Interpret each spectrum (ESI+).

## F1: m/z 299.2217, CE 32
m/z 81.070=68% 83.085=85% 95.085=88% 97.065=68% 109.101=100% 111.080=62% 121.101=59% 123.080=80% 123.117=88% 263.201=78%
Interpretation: Ion formula C17H31O4+; adduct and structure open. tR 140 s.
Annotated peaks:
- 81.070 C6H9+
- 83.085 C6H11+
- 95.085 C7H11+
- 97.065 C6H9O+
- 109.101 C8H13+
- 111.080 C7H11O+
- 263.201 C17H27O2+ (2 H2O lost)
Structure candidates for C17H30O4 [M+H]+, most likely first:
- 2,3,8,9-tetrahydrocineromycin B, CC1CCCC(C)C(C)OC(=O)CCC(C)(O)C=CC1O: 0.06
- Plakortic acid, CCC=CC(CC)CC1(C)CC(CC)C(CC(=O)O)OO1: 0.05
- not listed: 0.89

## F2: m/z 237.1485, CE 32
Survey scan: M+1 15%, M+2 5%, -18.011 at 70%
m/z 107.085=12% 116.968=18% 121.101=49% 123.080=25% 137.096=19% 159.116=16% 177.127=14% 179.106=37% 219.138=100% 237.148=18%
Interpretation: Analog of Walleminone (C=C1CC(O)C(O)C(C)C(=O)CC2C1CC2(C)C); mass difference -16.0313, -CH4. So [M+H]+ of C14H20O3. Treat the relationship as a lead only. tR 140 s.
Annotated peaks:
- 107.085 C8H11+
- 137.096 C9H13O+
- 159.116 C12H15+ (C2H6O3 lost)
- 179.106 C11H15O2+ (C3H6O lost)
- 219.138 C14H19O2+ (H2O lost)
- 237.148 C14H21O3+ (precursor)

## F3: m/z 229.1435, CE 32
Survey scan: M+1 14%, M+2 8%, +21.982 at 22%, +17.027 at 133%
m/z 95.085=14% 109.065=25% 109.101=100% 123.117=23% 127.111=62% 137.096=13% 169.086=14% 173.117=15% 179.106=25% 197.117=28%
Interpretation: Ion formula C12H21O4+; adduct and structure open. tR 141 s.
Annotated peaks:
- 95.085 C7H11+
- 109.065 C7H9O+
- 109.101 C8H13+
- 127.111 C8H15O+
- 137.096 C9H13O+ (C3H8O3 lost)
- 169.086 C9H13O3+ (C3H8O lost)
- 173.117 C9H17O3+ (C3H4O lost)
- 179.106 C11H15O2+ (CH6O2 lost)
- 197.117 C11H17O3+ (CH4O lost)

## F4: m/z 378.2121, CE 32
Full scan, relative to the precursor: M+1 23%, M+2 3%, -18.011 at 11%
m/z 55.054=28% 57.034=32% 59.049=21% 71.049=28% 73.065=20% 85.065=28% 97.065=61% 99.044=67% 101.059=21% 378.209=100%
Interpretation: Ion formula C17H32NO8+; adduct and structure open. tR 141 s.
Annotated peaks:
- 55.054 C4H7+
- 57.034 C3H5O+
- 59.049 C3H7O+
- 71.049 C4H7O+
- 73.065 C4H9O+
- 85.065 C5H9O+
- 97.065 C6H9O+
- 99.044 C5H7O2+
- 101.059 C5H9O2+
- 378.209 C17H32NO8+ (precursor)
Structure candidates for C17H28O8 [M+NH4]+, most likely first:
- C(OCC(COCC1CO1)(COCC1CO1)COCC1CO1)C1CO1: 0.12
- not listed: 0.88

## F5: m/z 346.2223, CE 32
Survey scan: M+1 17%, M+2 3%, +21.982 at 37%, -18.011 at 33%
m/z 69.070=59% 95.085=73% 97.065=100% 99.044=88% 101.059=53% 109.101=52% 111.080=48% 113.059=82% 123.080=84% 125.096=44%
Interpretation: Ion formula C17H32NO6+; adduct and structure open. tR 143 s.
Annotated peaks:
- 69.070 C5H9+
- 95.085 C7H11+
- 97.065 C6H9O+
- 99.044 C5H7O2+
- 101.059 C5H9O2+
- 109.101 C8H13+
- 111.080 C7H11O+
- 113.059 C6H9O2+
- 125.096 C8H13O+

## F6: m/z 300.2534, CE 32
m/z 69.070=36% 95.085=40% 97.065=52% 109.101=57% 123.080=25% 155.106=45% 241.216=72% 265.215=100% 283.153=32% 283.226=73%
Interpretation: C17H34NO3+; most likely C17H30O3 as [M+NH4]+. No structure assigned. tR 143 s.
Annotated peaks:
- 69.070 C5H9+
- 95.085 C7H11+
- 97.065 C6H9O+
- 109.101 C8H13+
- 155.106 C9H15O2+
- 241.216 C15H29O2+ (C2H5NO lost)
- 265.215 C17H29O2+ (H2O + NH3 lost)
- 283.226 C17H31O3+ (NH3 lost)

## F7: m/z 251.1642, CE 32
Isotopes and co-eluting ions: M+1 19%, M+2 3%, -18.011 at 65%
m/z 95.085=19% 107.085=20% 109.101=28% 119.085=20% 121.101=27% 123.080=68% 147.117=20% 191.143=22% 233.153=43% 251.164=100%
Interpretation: C15H23O3+; most likely C15H22O3 as [M+H]+. No structure assigned. tR 143 s.
Annotated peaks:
- 95.085 C7H11+
- 107.085 C8H11+
- 109.101 C8H13+
- 119.085 C9H11+
- 147.117 C11H15+
- 191.143 C13H19O+ (C2H4O2 lost)
- 233.153 C15H21O2+ (H2O lost)
- 251.164 C15H23O3+ (precursor)

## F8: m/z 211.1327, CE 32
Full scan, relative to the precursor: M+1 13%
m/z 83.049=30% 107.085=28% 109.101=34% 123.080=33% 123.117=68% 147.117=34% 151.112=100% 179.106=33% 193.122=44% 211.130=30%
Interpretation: Ion formula C12H19O3+; adduct and structure open. tR 145 s.
Annotated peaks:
- 83.049 C5H7O+
- 107.085 C8H11+
- 109.101 C8H13+
- 147.117 C11H15+ (CH2O2 + H2O lost)
- 151.112 C10H15O+ (C2H4O2 lost)
- 179.106 C11H15O2+ (CH4O lost)
- 193.122 C12H17O2+ (H2O lost)
- 211.130 C12H19O3+ (precursor)

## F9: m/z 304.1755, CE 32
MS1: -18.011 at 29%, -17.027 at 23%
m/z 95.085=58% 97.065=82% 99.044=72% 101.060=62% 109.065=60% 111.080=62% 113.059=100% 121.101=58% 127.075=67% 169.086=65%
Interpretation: C14H26NO6+; most likely C14H22O6 as [M+NH4]+. No structure assigned. tR 145 s.
Annotated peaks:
- 95.085 C7H11+
- 97.065 C6H9O+
- 99.044 C5H7O2+
- 101.060 C5H9O2+
- 109.065 C7H9O+
- 111.080 C7H11O+
- 113.059 C6H9O2+
- 127.075 C7H11O2+
- 169.086 C9H13O3+

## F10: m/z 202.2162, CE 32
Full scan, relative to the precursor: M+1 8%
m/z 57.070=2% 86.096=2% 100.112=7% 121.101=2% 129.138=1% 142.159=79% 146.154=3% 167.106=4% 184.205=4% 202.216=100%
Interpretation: C12H28NO+; most likely C12H27NO as [M+H]+. No structure assigned. Likely class: Organonitrogen compounds. tR 146 s.
Annotated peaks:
- 100.112 C6H14N+
- 142.159 C9H20N+ (C3H8O lost)
- 184.205 C12H26N+ (H2O lost)
- 202.216 C12H28NO+ (precursor)
Structure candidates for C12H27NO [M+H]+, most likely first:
- 4-(dibutylamino)butan-2-ol, CCCCN(CCCC)CCC(C)O (in silico): 0.16
- not listed: 0.84

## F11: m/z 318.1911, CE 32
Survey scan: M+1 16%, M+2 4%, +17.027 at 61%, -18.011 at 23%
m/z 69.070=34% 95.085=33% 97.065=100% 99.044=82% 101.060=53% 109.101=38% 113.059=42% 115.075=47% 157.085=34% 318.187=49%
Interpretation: Ion formula C15H28NO6+; adduct and structure open. tR 146 s.
Annotated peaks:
- 69.070 C5H9+
- 95.085 C7H11+
- 97.065 C6H9O+
- 99.044 C5H7O2+
- 101.060 C5H9O2+
- 109.101 C8H13+
- 113.059 C6H9O2+
- 115.075 C6H11O2+
- 157.085 C8H13O3+
- 318.187 C15H28NO6+ (precursor)

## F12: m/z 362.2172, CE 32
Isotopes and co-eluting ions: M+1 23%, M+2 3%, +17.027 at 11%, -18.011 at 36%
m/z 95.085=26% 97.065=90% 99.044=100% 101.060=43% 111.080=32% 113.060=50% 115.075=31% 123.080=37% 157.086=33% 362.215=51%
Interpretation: C17H32NO7+; most likely C17H28O7 as [M+NH4]+. No structure assigned. tR 147 s.
Annotated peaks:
- 95.085 C7H11+
- 97.065 C6H9O+
- 99.044 C5H7O2+
- 101.060 C5H9O2+
- 111.080 C7H11O+
- 113.060 C6H9O2+
- 115.075 C6H11O2+
- 157.086 C8H13O3+
- 362.215 C17H32NO7+ (precursor)

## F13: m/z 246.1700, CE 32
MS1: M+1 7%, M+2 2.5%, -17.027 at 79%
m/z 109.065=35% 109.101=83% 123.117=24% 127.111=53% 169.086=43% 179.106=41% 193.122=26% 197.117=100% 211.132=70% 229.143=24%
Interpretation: Ion formula C12H24NO4+; adduct and structure open. Likely class: Keto acids and derivatives. tR 147 s.
Annotated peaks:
- 109.065 C7H9O+
- 109.101 C8H13+
- 127.111 C8H15O+
- 169.086 C9H13O3+ (C3H11NO lost)
- 179.106 C11H15O2+ (CH9NO2 lost)
- 193.122 C12H17O2+ (2 H2O + NH3 lost)
- 197.117 C11H17O3+ (CH7NO lost)
- 211.132 C12H19O3+ (H2O + NH3 lost)
- 229.143 C12H21O4+ (NH3 lost)

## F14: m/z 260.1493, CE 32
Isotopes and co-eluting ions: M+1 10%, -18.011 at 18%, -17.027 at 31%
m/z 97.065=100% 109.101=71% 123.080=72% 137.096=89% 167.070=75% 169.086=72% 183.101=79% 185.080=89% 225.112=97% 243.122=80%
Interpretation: Ion formula C12H22NO5+; adduct and structure open. tR 147 s.
Annotated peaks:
- 97.065 C6H9O+
- 109.101 C8H13+
- 137.096 C9H13O+
- 167.070 C9H11O3+ (C3H11NO2 lost)
- 169.086 C9H13O3+ (C3H9NO2 lost)
- 183.101 C10H15O3+ (C2H7NO2 lost)
- 185.080 C9H13O4+ (C3H9NO lost)
- 225.112 C12H17O4+ (H2O + NH3 lost)
- 243.122 C12H19O5+ (NH3 lost)

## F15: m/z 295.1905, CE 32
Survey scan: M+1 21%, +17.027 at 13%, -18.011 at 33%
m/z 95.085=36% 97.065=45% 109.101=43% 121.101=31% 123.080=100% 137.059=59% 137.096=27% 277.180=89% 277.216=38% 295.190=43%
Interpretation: Ion formula C17H27O4+; adduct and structure open. tR 148 s.
Annotated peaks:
- 95.085 C7H11+
- 97.065 C6H9O+
- 109.101 C8H13+
- 137.059 C8H9O2+
- 137.096 C9H13O+
- 277.180 C17H25O3+ (H2O lost)
- 295.190 C17H27O4+ (precursor)

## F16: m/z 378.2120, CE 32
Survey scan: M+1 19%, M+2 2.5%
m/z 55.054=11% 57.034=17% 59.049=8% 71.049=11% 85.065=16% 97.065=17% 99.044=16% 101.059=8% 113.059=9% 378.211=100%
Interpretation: Ion formula C17H32NO8+; adduct and structure open. tR 150 s.
Annotated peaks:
- 55.054 C4H7+
- 57.034 C3H5O+
- 59.049 C3H7O+
- 71.049 C4H7O+
- 85.065 C5H9O+
- 97.065 C6H9O+
- 99.044 C5H7O2+
- 101.059 C5H9O2+
- 113.059 C6H9O2+
- 378.211 C17H32NO8+ (precursor)
Structure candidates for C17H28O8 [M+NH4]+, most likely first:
- C(OCC(COCC1CO1)(COCC1CO1)COCC1CO1)C1CO1: 0.12
- not listed: 0.88

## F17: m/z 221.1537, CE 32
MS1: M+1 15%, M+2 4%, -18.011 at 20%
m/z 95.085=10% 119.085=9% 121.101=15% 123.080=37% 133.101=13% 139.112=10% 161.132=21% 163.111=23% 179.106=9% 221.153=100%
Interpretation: Ion formula C14H21O2+; adduct and structure open. tR 150 s.
Annotated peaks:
- 95.085 C7H11+
- 119.085 C9H11+
- 133.101 C10H13+ (C4H8O2 lost)
- 139.112 C9H15O+ (C5H6O lost)
- 161.132 C12H17+ (C2H4O2 lost)
- 163.111 C11H15O+ (C3H6O lost)
- 179.106 C11H15O2+ (C3H6 lost)
- 221.153 C14H21O2+ (precursor)

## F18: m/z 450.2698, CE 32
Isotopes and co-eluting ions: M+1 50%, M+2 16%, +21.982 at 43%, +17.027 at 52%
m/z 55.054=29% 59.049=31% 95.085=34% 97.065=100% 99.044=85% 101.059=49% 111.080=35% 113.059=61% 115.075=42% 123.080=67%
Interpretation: C21H40NO9+; most likely C21H36O9 as [M+NH4]+. No structure assigned. tR 151 s.
Annotated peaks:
- 55.054 C4H7+
- 59.049 C3H7O+
- 95.085 C7H11+
- 97.065 C6H9O+
- 99.044 C5H7O2+
- 101.059 C5H9O2+
- 111.080 C7H11O+
- 113.059 C6H9O2+
- 115.075 C6H11O2+

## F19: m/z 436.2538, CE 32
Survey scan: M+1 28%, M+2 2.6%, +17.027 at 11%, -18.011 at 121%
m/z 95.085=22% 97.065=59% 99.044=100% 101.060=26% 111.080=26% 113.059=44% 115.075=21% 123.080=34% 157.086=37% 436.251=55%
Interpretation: C20H38NO9+; most likely C20H34O9 as [M+NH4]+. No structure assigned. tR 151 s.
Annotated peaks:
- 95.085 C7H11+
- 97.065 C6H9O+
- 99.044 C5H7O2+
- 101.060 C5H9O2+
- 111.080 C7H11O+
- 113.059 C6H9O2+
- 115.075 C6H11O2+
- 157.086 C8H13O3+
- 436.251 C20H38NO9+ (precursor)

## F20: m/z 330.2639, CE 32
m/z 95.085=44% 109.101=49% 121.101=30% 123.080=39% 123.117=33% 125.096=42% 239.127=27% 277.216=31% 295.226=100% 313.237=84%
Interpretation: C18H36NO4+; most likely C18H32O4 as [M+NH4]+. No structure assigned. tR 152 s.
Annotated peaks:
- 95.085 C7H11+
- 109.101 C8H13+
- 125.096 C8H13O+
- 277.216 C18H29O2+ (2 H2O + NH3 lost)
- 295.226 C18H31O3+ (H2O + NH3 lost)
- 313.237 C18H33O4+ (NH3 lost)

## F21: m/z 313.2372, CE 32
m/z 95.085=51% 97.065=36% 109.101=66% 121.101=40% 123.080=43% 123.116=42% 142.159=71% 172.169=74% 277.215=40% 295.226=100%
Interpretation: Ion formula C18H33O4+; adduct and structure open. tR 152 s.
Annotated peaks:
- 95.085 C7H11+
- 97.065 C6H9O+
- 109.101 C8H13+
- 277.215 C18H29O2+ (2 H2O lost)
- 295.226 C18H31O3+ (H2O lost)

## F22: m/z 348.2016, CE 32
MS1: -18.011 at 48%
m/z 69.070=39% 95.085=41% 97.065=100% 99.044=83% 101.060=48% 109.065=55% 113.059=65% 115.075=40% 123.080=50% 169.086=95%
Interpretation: C16H30NO7+; most likely C16H26O7 as [M+NH4]+. No structure assigned. tR 153 s.
Annotated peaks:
- 69.070 C5H9+
- 95.085 C7H11+
- 97.065 C6H9O+
- 99.044 C5H7O2+
- 101.060 C5H9O2+
- 109.065 C7H9O+
- 113.059 C6H9O2+
- 115.075 C6H11O2+
- 169.086 C9H13O3+

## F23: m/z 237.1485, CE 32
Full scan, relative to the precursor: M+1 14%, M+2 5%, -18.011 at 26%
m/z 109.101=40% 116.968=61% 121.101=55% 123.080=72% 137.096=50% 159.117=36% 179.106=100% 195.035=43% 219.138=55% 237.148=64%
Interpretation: Ion formula C14H21O3+; adduct and structure open. tR 153 s.
Annotated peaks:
- 109.101 C8H13+
- 137.096 C9H13O+
- 159.117 C12H15+ (C2H6O3 lost)
- 179.106 C11H15O2+ (C3H6O lost)
- 219.138 C14H19O2+ (H2O lost)
- 237.148 C14H21O3+ (precursor)
Structure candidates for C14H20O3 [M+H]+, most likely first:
- CC(=O)C=C(C)C12OOC(C=C1C)CC2(C)C: 0.23
- not listed: 0.77

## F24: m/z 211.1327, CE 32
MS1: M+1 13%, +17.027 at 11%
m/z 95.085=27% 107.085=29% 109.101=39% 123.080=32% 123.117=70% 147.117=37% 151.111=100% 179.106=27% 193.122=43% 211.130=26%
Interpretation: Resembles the [M+H-H2O]+ spectrum of 2-(6-hydroxy-6-methyloctyl)-2H-furan-5-one (CCC(C)(O)CCCCCC1C=CC(=O)O1, m/z 209.1536); the precursor differs by +O -CH2. Ion formula C12H19O3+. The link is tentative. tR 153 s.
Annotated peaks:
- 95.085 C7H11+
- 107.085 C8H11+
- 109.101 C8H13+
- 147.117 C11H15+ (CH2O2 + H2O lost)
- 151.111 C10H15O+ (C2H4O2 lost)
- 193.122 C12H17O2+ (H2O lost)

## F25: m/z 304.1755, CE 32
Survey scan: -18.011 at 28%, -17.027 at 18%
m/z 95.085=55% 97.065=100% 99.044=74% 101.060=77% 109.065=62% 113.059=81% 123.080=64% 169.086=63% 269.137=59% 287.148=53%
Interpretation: Ion formula C14H26NO6+; adduct and structure open. tR 153 s.
Annotated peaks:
- 95.085 C7H11+
- 97.065 C6H9O+
- 99.044 C5H7O2+
- 101.060 C5H9O2+
- 109.065 C7H9O+
- 113.059 C6H9O2+
- 169.086 C9H13O3+
- 269.137 C14H21O5+ (H2O + NH3 lost)
- 287.148 C14H23O6+ (NH3 lost)

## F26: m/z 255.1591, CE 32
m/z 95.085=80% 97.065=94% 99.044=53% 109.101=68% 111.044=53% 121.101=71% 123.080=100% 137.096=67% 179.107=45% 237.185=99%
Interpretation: Ion formula C14H23O4+; adduct and structure open. tR 153 s.
Annotated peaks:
- 95.085 C7H11+
- 97.065 C6H9O+
- 99.044 C5H7O2+
- 109.101 C8H13+
- 111.044 C6H7O2+
- 137.096 C9H13O+
- 179.107 C11H15O2+ (C3H8O2 lost)

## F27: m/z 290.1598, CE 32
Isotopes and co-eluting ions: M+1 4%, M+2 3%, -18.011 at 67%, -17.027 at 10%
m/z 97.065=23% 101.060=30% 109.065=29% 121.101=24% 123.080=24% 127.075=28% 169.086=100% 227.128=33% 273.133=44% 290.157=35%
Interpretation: Ion formula C13H24NO6+; adduct and structure open. tR 154 s.
Annotated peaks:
- 97.065 C6H9O+
- 101.060 C5H9O2+
- 109.065 C7H9O+
- 127.075 C7H11O2+
- 169.086 C9H13O3+
- 227.128 C12H19O4+ (CH5NO2 lost)
- 273.133 C13H21O6+ (NH3 lost)
- 290.157 C13H24NO6+ (precursor)

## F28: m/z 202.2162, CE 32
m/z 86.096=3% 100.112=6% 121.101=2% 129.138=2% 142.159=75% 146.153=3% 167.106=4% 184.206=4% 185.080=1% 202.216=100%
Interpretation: C12H28NO+; most likely C12H27NO as [M+H]+. No structure assigned. tR 154 s.
Annotated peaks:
- 100.112 C6H14N+
- 142.159 C9H20N+ (C3H8O lost)
- 184.206 C12H26N+ (H2O lost)
- 202.216 C12H28NO+ (precursor)
Structure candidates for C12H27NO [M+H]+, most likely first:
- 4-(dibutylamino)butan-2-ol, CCCCN(CCCC)CCC(C)O (in silico): 0.16
- not listed: 0.84

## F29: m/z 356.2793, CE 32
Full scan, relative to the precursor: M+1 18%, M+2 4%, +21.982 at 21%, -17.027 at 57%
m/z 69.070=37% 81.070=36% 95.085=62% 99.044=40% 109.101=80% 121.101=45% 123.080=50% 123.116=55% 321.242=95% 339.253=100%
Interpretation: Ion formula C20H38NO4+; adduct and structure open. tR 155 s.
Annotated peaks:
- 69.070 C5H9+
- 81.070 C6H9+
- 95.085 C7H11+
- 99.044 C5H7O2+
- 109.101 C8H13+
- 321.242 C20H33O3+ (H2O + NH3 lost)
- 339.253 C20H35O4+ (NH3 lost)

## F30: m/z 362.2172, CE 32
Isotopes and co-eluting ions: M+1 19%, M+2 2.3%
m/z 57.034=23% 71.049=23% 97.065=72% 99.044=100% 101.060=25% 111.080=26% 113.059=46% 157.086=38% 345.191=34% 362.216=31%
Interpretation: C17H32NO7+; most likely C17H28O7 as [M+NH4]+. No structure assigned. tR 155 s.
Annotated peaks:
- 57.034 C3H5O+
- 71.049 C4H7O+
- 97.065 C6H9O+
- 99.044 C5H7O2+
- 101.060 C5H9O2+
- 111.080 C7H11O+
- 113.059 C6H9O2+
- 157.086 C8H13O3+
- 345.191 C17H29O7+ (NH3 lost)
- 362.216 C17H32NO7+ (precursor)

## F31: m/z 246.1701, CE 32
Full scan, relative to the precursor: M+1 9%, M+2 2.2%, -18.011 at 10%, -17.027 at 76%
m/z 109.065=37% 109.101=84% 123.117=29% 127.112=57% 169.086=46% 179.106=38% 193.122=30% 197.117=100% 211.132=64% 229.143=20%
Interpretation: Ion formula C12H24NO4+; adduct and structure open. tR 155 s.
Annotated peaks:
- 109.065 C7H9O+
- 109.101 C8H13+
- 127.112 C8H15O+
- 169.086 C9H13O3+ (C3H11NO lost)
- 179.106 C11H15O2+ (CH9NO2 lost)
- 193.122 C12H17O2+ (2 H2O + NH3 lost)
- 197.117 C11H17O3+ (CH7NO lost)
- 211.132 C12H19O3+ (H2O + NH3 lost)
- 229.143 C12H21O4+ (NH3 lost)

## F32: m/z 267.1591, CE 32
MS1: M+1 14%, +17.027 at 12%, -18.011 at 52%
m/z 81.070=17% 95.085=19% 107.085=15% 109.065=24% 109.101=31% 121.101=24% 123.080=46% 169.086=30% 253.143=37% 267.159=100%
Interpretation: Ion formula C15H23O4+; adduct and structure open. tR 156 s.
Annotated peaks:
- 81.070 C6H9+
- 95.085 C7H11+
- 107.085 C8H11+
- 109.065 C7H9O+
- 109.101 C8H13+
- 169.086 C9H13O3+ (C6H10O lost)
- 253.143 C14H21O4+ (CH2 lost)
- 267.159 C15H23O4+ (precursor)

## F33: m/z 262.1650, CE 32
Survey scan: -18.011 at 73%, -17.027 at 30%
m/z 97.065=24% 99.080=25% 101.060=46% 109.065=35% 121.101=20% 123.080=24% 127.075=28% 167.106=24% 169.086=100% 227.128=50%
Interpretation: Ion formula C12H24NO5+; adduct and structure open. tR 156 s.
Annotated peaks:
- 97.065 C6H9O+
- 99.080 C6H11O+
- 101.060 C5H9O2+
- 109.065 C7H9O+
- 127.075 C7H11O2+
- 167.106 C10H15O2+ (C2H9NO3 lost)
- 169.086 C9H13O3+ (C3H11NO2 lost)
- 227.128 C12H19O4+ (H2O + NH3 lost)

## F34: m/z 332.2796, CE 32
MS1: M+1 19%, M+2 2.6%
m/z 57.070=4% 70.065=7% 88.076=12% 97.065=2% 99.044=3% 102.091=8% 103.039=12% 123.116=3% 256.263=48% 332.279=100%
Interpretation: Ion formula C18H38NO4+; adduct and structure open. tR 157 s.
Annotated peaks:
- 57.070 C4H9+
- 97.065 C6H9O+
- 99.044 C5H7O2+
- 103.039 C4H7O3+
- 256.263 C16H34NO+ (C2H4O3 lost)
- 332.279 C18H38NO4+ (precursor)

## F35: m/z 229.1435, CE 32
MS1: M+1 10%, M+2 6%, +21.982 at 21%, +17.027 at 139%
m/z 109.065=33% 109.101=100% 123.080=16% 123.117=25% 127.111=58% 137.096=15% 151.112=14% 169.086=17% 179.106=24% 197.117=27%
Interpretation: Ion formula C12H21O4+; adduct and structure open. tR 158 s.
Annotated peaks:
- 109.065 C7H9O+
- 109.101 C8H13+
- 127.111 C8H15O+
- 137.096 C9H13O+ (C3H8O3 lost)
- 151.112 C10H15O+ (C2H6O3 lost)
- 169.086 C9H13O3+ (C3H8O lost)
- 179.106 C11H15O2+ (CH6O2 lost)
- 197.117 C11H17O3+ (CH4O lost)

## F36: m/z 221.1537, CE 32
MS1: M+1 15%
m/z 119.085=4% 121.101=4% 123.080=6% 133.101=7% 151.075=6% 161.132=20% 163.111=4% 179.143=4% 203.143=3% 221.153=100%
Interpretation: Ion formula C14H21O2+; adduct and structure open. tR 158 s.
Annotated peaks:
- 119.085 C9H11+
- 133.101 C10H13+ (C4H8O2 lost)
- 151.075 C9H11O2+ (C5H10 lost)
- 161.132 C12H17+ (C2H4O2 lost)
- 163.111 C11H15O+ (C3H6O lost)
- 179.143 C12H19O+ (C2H2O lost)
- 203.143 C14H19O+ (H2O lost)
- 221.153 C14H21O2+ (precursor)

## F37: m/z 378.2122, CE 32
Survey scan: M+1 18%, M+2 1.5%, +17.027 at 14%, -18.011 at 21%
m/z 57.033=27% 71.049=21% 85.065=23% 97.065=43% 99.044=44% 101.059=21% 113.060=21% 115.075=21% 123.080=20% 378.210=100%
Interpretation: Ion formula C17H32NO8+; adduct and structure open. tR 159 s.
Annotated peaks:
- 57.033 C3H5O+
- 71.049 C4H7O+
- 85.065 C5H9O+
- 97.065 C6H9O+
- 99.044 C5H7O2+
- 101.059 C5H9O2+
- 113.060 C6H9O2+
- 115.075 C6H11O2+
- 378.210 C17H32NO8+ (precursor)
Structure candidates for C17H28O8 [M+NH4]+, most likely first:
- C(OCC(COCC1CO1)(COCC1CO1)COCC1CO1)C1CO1: 0.12
- not listed: 0.88

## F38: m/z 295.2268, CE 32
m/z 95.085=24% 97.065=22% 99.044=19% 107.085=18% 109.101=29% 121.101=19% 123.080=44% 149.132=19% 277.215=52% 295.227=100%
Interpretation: Ion formula C18H31O3+; adduct and structure open. tR 159 s.
Annotated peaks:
- 95.085 C7H11+
- 97.065 C6H9O+
- 99.044 C5H7O2+
- 107.085 C8H11+
- 109.101 C8H13+
- 149.132 C11H17+
- 277.215 C18H29O2+ (H2O lost)
- 295.227 C18H31O3+ (precursor)

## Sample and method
Species: Mus musculus
MS platform: Thermo Q Exactive HF hybrid Orbitrap
Medium: standard chow diet
Material: liver
Dataset: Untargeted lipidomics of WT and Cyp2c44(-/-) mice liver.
